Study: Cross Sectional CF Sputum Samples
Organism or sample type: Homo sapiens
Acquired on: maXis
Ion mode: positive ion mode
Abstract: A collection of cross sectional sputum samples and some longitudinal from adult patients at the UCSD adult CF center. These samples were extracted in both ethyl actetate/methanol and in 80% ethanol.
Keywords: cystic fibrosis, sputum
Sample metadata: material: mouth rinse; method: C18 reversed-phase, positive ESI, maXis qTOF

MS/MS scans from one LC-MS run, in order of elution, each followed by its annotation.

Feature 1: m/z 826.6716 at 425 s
129.0906	13	C7H13O2+
132.8350	12
133.0894	12	C9H11N+•
184.0747	100	C12H10NO+
201.1209	11
227.2276	11
260.9610	14
340.0211	14
353.0659	11
354.8416	11
359.0253	16
362.9230	14
381.1576	12
381.9381	14
394.0331	12
402.8140	11
419.1833	15
444.8641	17
445.1912	12
566.1799	11
576.5003	12	C36H66NO4+
580.4879	11	C35H67NO3P+
586.0281	12
638.2839	11
646.8908	12
735.1375	14
776.5657	11
826.6639	15	C48H93NO7P+ precursor
Interpretation: ether phosphatidylcholine; PC O-40:3; C48H92NO7P; [M+H]+.

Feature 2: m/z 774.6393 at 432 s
53.9024	16
122.9365	13
147.0168	12
167.8677	16
168.0378	11
179.0615	11
184.0738	100	C5H15NO4P+
185.0669	12	C8H11NO4+•
233.0325	15
240.8596	14
244.8683	14
283.1039	20
332.0262	13
336.8868	11
339.2809	14
355.0774	11
371.1528	14
419.1784	22
421.2246	11
429.1711	12
434.0004	12
441.1109	11
468.2103	11
627.0585	12
663.3501	11
730.8047	11
764.2117	12
771.4896	11
Interpretation: ether phosphatidylcholine; PC O-36:1; C44H88NO7P; [M+H]+.

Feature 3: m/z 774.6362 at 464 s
59.9691	8
184.0750	100	C12H10NO+
185.0723	18
218.8706	9
226.9490	7
236.9299	9
313.2747	7	C19H37O3+
341.2133	8
345.0060	8
362.1659	9
362.9570	8
403.2688	8
405.1672	9
410.0032	9
425.1505	8
434.0580	7
445.2414	8
447.8290	8
477.9081	8
510.1137	8
554.5941	7
578.7695	7
607.7705	7
680.2291	9
760.0080	9
769.3420	8
772.7202	8
774.6310	20	C44H89NO7P+ precursor
Interpretation: Level 3: PC O-36:1 | C44H88NO7P | [M+H]+. Sum composition; the individual chains are not resolved.

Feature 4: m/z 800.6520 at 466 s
125.0036	7
129.0859	11
135.0009	12
181.0968	7
184.0727	100	C5H15NO4P+
185.0794	11
195.0032	7
198.8605	8
233.0233	9
244.8746	7
303.0260	7
374.7382	8
386.4302	7
405.9876	9
406.1679	7
440.9102	6
445.0230	7
462.8872	6
469.8762	10
475.0829	8
489.9421	7
493.2478	7
504.2040	7
523.2623	8
549.1207	6
676.8627	7
796.7815	9
800.6441	9	C46H91NO7P+ precursor
Interpretation: Lipid: PC O-38:2 (C46H90NO7P, [M+H]+).

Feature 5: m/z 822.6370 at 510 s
86.0962	7	C5H12N+
120.9651	9
151.0133	10
183.2137	10
184.0723	100	C5H15NO4P+
185.0799	30	C9H13O4+
204.0776	8	C8H15NO3P+
218.0302	9
247.0349	8	C9H12O6P+
264.2675	12	C18H34N+
267.1044	8
267.1467	9
338.1064	9
359.9921	8
383.0380	10
389.0416	7
482.2068	10
490.8403	11
494.8695	8
512.8289	10
553.7234	8
617.5900	7
636.5770	11
679.4254	8
764.5486	9
778.9101	8
796.6279	11
822.6292	24	C48H89NO7P+ precursor
Interpretation: ether phosphatidylcholine; PC O-40:5; C48H88NO7P; [M+H]+.

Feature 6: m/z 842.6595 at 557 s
112.0600	8
134.9559	10
135.0020	10
162.0520	9
167.0910	10	C6H15O5+
176.0685	11
184.0139	8
184.0742	100	C5H15NO4P+
185.0810	8	C9H13O4+
242.8508	8
251.1453	9
301.9823	8
365.8908	9
382.7702	10
458.0549	8
469.9546	9
560.2925	10
654.5687	9
655.5455	8	C39H76O5P+
660.5972	8
694.9081	9
712.5475	9
779.5723	8
789.5831	8
838.6266	9
840.6793	8
841.1059	9
842.6674	8	C48H93NO8P+ precursor
Interpretation: Lipid: PC 40:2 (C48H92NO8P, [M+H]+). Sum composition; the individual chains are not resolved.

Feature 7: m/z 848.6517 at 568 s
47.9539	7
86.0965	9	C5H12N+
106.9697	9
134.9992	7
184.0737	100	C5H15NO4P+
184.9317	7
187.0470	8
212.0429	8
302.0338	8
309.0842	7
400.7140	7
508.3686	8
520.6784	7
522.7943	10
537.9796	9
563.7558	11
570.2169	7
584.7244	8
643.6048	7
665.5905	7
789.5690	12
789.6500	9	C49H90O5P+ (CHNO2 lost)
790.5820	11	C47H83O7P+•
790.6207	7
791.5851	7
792.5889	12	C46H83NO7P+ (C4H8 lost)
808.0106	9
848.6514	26	C50H91NO7P+ precursor
Interpretation: [M+H]+ of PC O-42:6, C50H90NO7P (rule-based lipid annotation).

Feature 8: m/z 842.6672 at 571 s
124.9371	12
150.8449	11
157.1250	13
159.9684	8
173.8177	10
178.9393	10
184.0738	100	C5H15NO4P+
186.0147	10
186.0879	8	C5H17NO4P+
193.9908	8
198.8635	9
204.0919	8
233.1692	9
275.1468	8
294.9317	9
314.1022	13
317.9258	9
381.0102	9
443.8207	8
451.1333	10
451.3571	9
467.2217	9
504.9011	9
613.1882	8
648.8085	11
669.1074	8
787.5840	10
842.6648	14	C48H93NO8P+ precursor
Interpretation: Fragments are those of a phosphatidylcholine. Mass fits PC 40:2, C48H92NO8P, as [M+H]+. Only the total of carbons and double bonds is known.
